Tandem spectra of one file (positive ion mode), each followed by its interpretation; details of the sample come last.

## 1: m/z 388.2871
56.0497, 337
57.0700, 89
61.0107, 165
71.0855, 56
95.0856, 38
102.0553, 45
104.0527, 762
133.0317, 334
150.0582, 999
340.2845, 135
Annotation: Met-C16:0, C21H41NO3S, [M+H]+, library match (level 2). SMILES C(=O)(CCCCCCCCCCCCCCC)NC(CCSC)C(=O)O Branching and double-bond position are not determined by this spectrum. Elutes at 8.7 min.
Peaks:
  340.2845 C20H38NO3+ (CH4S lost)
  150.0582 C5H12NO2S+
  133.0317 C5H9O2S+
  104.0527 C4H10NS+
  102.0553 C4H8NO2+
  95.0856 C7H11+
  71.0855 C5H11+
  61.0107 C2H5S+
  57.0700 C4H9+
  56.0497 C3H6N+

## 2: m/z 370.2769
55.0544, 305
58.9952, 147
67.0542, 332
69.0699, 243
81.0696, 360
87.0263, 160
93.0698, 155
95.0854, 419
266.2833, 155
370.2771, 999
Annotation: Ion formula probably C21H40NO2S+. Elutes at 8.7 min.
Structure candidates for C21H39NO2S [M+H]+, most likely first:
  17% CCCCCCCCC=CCCCCCCCC1NC(C(=O)O)CS1 (in silico)
  83% something else
Peaks:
  370.2771 C21H40NO2S+ precursor
  266.2833 C18H36N+
  95.0854 C7H11+
  93.0698 C7H9+
  87.0263 C4H7S+
  81.0696 C6H9+
  69.0699 C5H9+
  67.0542 C5H7+
  58.9952 C2H3S+
  55.0544 C4H7+

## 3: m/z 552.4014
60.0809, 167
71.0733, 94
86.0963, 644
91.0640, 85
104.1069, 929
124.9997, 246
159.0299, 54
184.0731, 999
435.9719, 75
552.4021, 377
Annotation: Lipid: LPC 20:0 (C28H58NO7P, [M+H]+). The spectrum gives chain length, not branching or attachment site. Elutes at 8.7 min.
Peaks:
  552.4021 C28H59NO7P+ precursor
  184.0731 C5H15NO4P+
  124.9997 C2H6O4P+
  104.1069 C5H14NO+
  86.0963 C5H12N+
  60.0809 C3H10N+

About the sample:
Sample origin: Mus musculus
Instrument: Q Exactive
Study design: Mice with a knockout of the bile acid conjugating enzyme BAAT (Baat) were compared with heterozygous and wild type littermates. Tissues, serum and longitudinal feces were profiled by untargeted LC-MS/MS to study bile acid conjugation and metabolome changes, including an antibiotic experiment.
Extract: 70% methanol
Material: ileum
Title: BAAT knockout mouse metabolome
